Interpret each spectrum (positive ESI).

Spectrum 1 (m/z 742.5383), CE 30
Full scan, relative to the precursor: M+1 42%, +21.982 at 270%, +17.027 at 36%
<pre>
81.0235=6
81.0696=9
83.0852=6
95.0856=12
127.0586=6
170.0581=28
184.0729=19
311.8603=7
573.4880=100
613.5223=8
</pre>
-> Likely formula C41H76NO8P ([M+H]+, ion C41H77NO8P+). Likely class: Glycerophospholipids. It comes off at 599 s.
Assigned peaks: 573.4880 C37H65O4+ loss of C4H12NO4P | 184.0729 C5H15NO4P+ | 170.0581 C4H13NO4P+ | 95.0856 C7H11+ | 83.0852 C6H11+ | 81.0696 C6H9+

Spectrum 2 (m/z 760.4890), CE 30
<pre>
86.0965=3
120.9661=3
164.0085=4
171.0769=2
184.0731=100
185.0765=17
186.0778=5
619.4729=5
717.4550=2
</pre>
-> Composition C41H72NNaO8P+; not identified further. Likely class: Glycerophospholipids. It comes off at 610 s.
Assigned peaks: 164.0085 C2H8NNaO4P+

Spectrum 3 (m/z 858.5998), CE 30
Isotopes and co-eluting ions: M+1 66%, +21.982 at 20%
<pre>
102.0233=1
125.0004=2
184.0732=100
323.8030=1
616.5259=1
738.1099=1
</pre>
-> Fragments are those of a phosphatidylcholine. Mass fits PC 42:8, C50H84NO8P, as [M+H]+. It comes off at 623 s.
Assigned peaks: 184.0732 C5H15NO4P+

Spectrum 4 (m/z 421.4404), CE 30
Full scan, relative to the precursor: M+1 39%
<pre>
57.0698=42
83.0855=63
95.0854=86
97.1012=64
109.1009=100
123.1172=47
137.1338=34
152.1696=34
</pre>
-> Composition C29H57O+; not identified further. It comes off at 629 s.
Assigned peaks: 123.1172 C9H15+ | 109.1009 C8H13+ | 97.1012 C7H13+ | 95.0854 C7H11+ | 83.0855 C6H11+ | 57.0698 C4H9+

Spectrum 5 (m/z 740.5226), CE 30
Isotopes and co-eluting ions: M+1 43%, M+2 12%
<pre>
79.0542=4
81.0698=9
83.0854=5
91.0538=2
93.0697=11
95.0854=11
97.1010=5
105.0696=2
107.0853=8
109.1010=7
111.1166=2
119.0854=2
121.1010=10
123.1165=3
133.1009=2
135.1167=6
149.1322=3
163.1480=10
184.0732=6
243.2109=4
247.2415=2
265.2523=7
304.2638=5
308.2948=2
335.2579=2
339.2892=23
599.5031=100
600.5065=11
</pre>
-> Composition C41H75NO8P+; not identified further. It comes off at 650 s.
Assigned peaks: 599.5031 C39H67O4+ loss of C2H8NO4P | 339.2892 C21H39O3+ | 304.2638 C20H34NO+ | 265.2523 C18H33O+ | 184.0732 C5H15NO4P+ | 163.1480 C12H19+ | 135.1167 C10H15+ | 121.1010 C9H13+ | 109.1010 C8H13+ | 107.0853 C8H11+ | 97.1010 C7H13+ | 95.0854 C7H11+ | 93.0697 C7H9+ | 83.0854 C6H11+ | 81.0698 C6H9+ | 79.0542 C6H7+

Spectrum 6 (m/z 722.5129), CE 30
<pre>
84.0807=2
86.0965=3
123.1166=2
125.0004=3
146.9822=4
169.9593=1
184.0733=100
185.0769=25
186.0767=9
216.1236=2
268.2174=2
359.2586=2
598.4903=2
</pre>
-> Composition C41H73NO7P+; not identified further. Likely class: Glycerophospholipids. It comes off at 674 s.
Assigned peaks: 184.0733 C5H15NO4P+

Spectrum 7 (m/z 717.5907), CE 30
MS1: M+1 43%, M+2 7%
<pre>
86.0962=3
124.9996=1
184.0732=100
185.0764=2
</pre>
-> Likely formula C40H81N2O6P ([M+H]+, ion C40H82N2O6P+). Likely class: Sphingolipids. It comes off at 677 s.
Assigned peaks: 184.0732 C5H15NO4P+

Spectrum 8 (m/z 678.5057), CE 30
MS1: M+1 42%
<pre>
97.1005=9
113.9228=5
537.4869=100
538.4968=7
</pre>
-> Composition C36H73NO8P+; not identified further. Likely class: Glycerophospholipids. It comes off at 697 s.
Assigned peaks: 537.4869 C34H65O4+ loss of C2H8NO4P | 97.1005 C7H13+

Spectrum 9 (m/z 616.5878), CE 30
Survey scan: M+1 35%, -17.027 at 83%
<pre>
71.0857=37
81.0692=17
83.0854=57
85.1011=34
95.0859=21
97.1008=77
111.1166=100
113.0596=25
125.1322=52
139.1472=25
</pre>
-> Likely formula C37H74O5 ([M+NH4]+, ion C37H78NO5+). Another ion of the same compound would help confirm this. It comes off at 702 s.
Assigned peaks: 139.1472 C10H19+ | 125.1322 C9H17+ | 113.0596 C6H9O2+ | 111.1166 C8H15+ | 97.1008 C7H13+ | 95.0859 C7H11+ | 85.1011 C6H13+ | 83.0854 C6H11+ | 81.0692 C6H9+ | 71.0857 C5H11+

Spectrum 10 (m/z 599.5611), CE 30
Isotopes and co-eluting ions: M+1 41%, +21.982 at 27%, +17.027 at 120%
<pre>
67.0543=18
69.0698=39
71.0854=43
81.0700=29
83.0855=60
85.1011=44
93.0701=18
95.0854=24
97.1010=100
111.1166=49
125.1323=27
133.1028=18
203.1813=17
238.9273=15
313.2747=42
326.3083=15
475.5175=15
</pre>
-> Likely formula C37H74O5 ([M+H]+, ion C37H75O5+). It comes off at 702 s.
Assigned peaks: 125.1323 C9H17+ | 111.1166 C8H15+ | 97.1010 C7H13+ | 95.0854 C7H11+ | 93.0701 C7H9+ | 85.1011 C6H13+ | 83.0855 C6H11+ | 81.0700 C6H9+ | 71.0854 C5H11+ | 69.0698 C5H9+ | 67.0543 C5H7+

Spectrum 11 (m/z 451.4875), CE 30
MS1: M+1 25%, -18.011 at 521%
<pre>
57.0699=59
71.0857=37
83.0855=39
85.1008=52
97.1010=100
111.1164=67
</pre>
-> Composition C31H63O+; not identified further. It comes off at 704 s.
Assigned peaks: 111.1164 C8H15+ | 97.1010 C7H13+ | 85.1008 C6H13+ | 83.0855 C6H11+ | 71.0857 C5H11+ | 57.0699 C4H9+

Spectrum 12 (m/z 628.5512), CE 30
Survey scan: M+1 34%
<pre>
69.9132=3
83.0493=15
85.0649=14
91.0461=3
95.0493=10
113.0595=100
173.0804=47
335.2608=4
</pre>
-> Likely formula C37H70O6 ([M+NH4]+, ion C37H74NO6+). It comes off at 704 s.
Assigned peaks: 173.0804 C8H13O4+ | 113.0595 C6H9O2+ | 95.0493 C6H7O+ | 85.0649 C5H9O+ | 83.0493 C5H7O+

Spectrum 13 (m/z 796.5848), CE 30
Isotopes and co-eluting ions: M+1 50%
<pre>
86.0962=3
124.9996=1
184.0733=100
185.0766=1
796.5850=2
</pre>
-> Likely formula C45H82NO8P ([M+H]+, ion C45H83NO8P+). Likely class: Glycerophospholipids. It comes off at 705 s.
Assigned peaks: 796.5850 precursor | 184.0733 C5H15NO4P+

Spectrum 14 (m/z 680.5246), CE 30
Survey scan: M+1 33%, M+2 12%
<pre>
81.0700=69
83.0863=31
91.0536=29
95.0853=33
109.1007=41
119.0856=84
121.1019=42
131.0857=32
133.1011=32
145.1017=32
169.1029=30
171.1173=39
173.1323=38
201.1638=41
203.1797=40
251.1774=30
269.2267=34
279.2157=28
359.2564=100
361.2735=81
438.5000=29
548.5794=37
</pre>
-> Likely formula C43H66O5 ([M+NH4]+, ion C43H70NO5+). Likely class: Glycerolipids. It comes off at 710 s.
Assigned peaks: 361.2735 C23H37O3+ | 359.2564 C23H35O3+ | 279.2157 C14H31O5+ | 269.2267 C20H29+ | 203.1797 C15H23+ | 201.1638 C15H21+ | 173.1323 C13H17+ | 171.1173 C13H15+ | 145.1017 C11H13+ | 133.1011 C10H13+ | 131.0857 C10H11+ | 121.1019 C9H13+ | 119.0856 C9H11+ | 109.1007 C8H13+ | 95.0853 C7H11+ | 91.0536 C7H7+ | 83.0863 C6H11+ | 81.0700 C6H9+

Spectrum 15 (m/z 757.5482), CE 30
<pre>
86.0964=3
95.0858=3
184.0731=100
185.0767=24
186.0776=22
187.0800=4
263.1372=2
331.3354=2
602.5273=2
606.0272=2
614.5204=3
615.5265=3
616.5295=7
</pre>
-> Composition C41H78N2O8P+; not identified further. Another ion of the same compound would help confirm this. It comes off at 715 s.
Assigned peaks: 616.5295 C39H70NO4+ loss of C2H8NO4P | 184.0731 C5H15NO4P+

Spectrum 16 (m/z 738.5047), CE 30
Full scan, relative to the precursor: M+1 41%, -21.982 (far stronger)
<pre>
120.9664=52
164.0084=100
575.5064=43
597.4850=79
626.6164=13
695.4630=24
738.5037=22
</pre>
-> Likely formula C39H74NO8P ([M+Na]+, ion C39H74NNaO8P+). Likely class: Glycerophospholipids. It comes off at 720 s.
Assigned peaks: 738.5037 precursor | 695.4630 C37H69NaO8P+ loss of C2H5N | 164.0084 C2H8NNaO4P+

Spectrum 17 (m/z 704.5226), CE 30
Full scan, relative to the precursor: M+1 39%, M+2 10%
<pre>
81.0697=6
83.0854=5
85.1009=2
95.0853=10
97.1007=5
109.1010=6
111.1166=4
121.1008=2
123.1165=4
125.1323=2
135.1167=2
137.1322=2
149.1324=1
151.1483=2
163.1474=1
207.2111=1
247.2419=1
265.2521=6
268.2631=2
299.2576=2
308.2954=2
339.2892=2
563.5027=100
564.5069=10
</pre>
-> Fragments are those of a phosphatidylethanolamine. Mass fits PE 33:1, C38H74NO8P, as [M+H]+. It comes off at 727 s.
Assigned peaks: 563.5027 C36H67O4+ loss of C2H8NO4P | 265.2521 C18H33O+ | 123.1165 C9H15+ | 111.1166 C8H15+ | 109.1010 C8H13+ | 97.1007 C7H13+ | 95.0853 C7H11+ | 83.0854 C6H11+ | 81.0697 C6H9+

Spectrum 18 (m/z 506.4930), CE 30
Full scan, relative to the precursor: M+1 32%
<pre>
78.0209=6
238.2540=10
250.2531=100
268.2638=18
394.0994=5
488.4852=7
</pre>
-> Likely formula C33H65NO3 ([M+H-H2O]+, ion C33H64NO2+). Likely class: Sphingolipids. It comes off at 730 s.
Assigned peaks: 268.2638 C17H34NO+ | 250.2531 C17H32N+

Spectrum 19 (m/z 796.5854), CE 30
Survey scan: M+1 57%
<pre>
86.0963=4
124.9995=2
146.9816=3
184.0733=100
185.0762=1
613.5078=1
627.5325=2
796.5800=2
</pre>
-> Likely formula C45H82NO8P ([M+H]+, ion C45H83NO8P+). It comes off at 736 s.
Assigned peaks: 796.5800 precursor | 184.0733 C5H15NO4P+ | 86.0963 C5H12N+

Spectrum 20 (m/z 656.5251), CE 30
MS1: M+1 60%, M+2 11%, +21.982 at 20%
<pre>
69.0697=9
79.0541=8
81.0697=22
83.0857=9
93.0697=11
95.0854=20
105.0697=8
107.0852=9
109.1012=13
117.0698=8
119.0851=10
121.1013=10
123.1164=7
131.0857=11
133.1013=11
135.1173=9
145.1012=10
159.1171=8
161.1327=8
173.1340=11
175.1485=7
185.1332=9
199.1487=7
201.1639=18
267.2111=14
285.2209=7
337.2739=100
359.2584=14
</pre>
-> C41H66O5, [M+NH4]+: DG 18:2_20:5 or an isomer (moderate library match). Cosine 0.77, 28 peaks. It comes off at 748 s.
Assigned peaks: 359.2584 C23H35O3+ | 337.2739 C21H37O3+ | 285.2209 C20H29O+ | 267.2111 C20H27+ | 201.1639 C15H21+ | 175.1485 C13H19+ | 161.1327 C12H17+ | 159.1171 C12H15+ | 145.1012 C11H13+ | 135.1173 C10H15+ | 133.1013 C10H13+ | 131.0857 C10H11+ | 123.1164 C9H15+ | 121.1013 C9H13+ | 119.0851 C9H11+ | 117.0698 C9H9+ | 109.1012 C8H13+ | 107.0852 C8H11+ | 105.0697 C8H9+ | 95.0854 C7H11+ | 93.0697 C7H9+

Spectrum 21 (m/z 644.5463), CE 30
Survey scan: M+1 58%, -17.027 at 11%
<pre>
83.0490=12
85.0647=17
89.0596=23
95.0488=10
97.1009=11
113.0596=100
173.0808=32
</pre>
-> Ion formula probably C37H74NO7+. It comes off at 750 s.
Assigned peaks: 173.0808 C8H13O4+ | 113.0596 C6H9O2+ | 97.1009 C7H13+ | 95.0488 C6H7O+ | 85.0647 C5H9O+ | 83.0490 C5H7O+

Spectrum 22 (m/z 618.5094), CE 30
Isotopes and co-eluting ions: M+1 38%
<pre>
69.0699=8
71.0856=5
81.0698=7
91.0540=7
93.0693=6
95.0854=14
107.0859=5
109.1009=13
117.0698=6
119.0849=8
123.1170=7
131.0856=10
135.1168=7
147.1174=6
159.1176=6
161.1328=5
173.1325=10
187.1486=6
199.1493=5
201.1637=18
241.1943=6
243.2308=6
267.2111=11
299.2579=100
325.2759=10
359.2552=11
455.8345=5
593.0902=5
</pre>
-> Ion formula probably C38H68NO5+. It comes off at 760 s.
Assigned peaks: 325.2759 C23H35N+• | 299.2579 C18H35O3+ | 267.2111 C20H27+ | 243.2308 C15H31O2+ | 241.1943 C18H25+ | 201.1637 C15H21+ | 187.1486 C14H19+ | 173.1325 C13H17+ | 161.1328 C12H17+ | 147.1174 C11H15+ | 135.1168 C10H15+ | 131.0856 C10H11+ | 123.1170 C9H15+ | 119.0849 C9H11+ | 117.0698 C9H9+ | 109.1009 C8H13+ | 107.0859 C8H11+ | 95.0854 C7H11+ | 93.0693 C7H9+ | 91.0540 C7H7+ | 81.0698 C6H9+ | 71.0856 C5H11+ | 69.0699 C5H9+

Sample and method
Species: Caenorhabditis elegans
MS platform: Thermo Orbitrap ID-X Tribrid
Medium: NGM plates with OP50, 51 mM NaCl
Time: day 1 adult
Genotype: wild type
Material: whole worms (day 1 adults)
Method: positive mode lipidomics, C18
This injection: sample source: C.Elegans tissue
Study: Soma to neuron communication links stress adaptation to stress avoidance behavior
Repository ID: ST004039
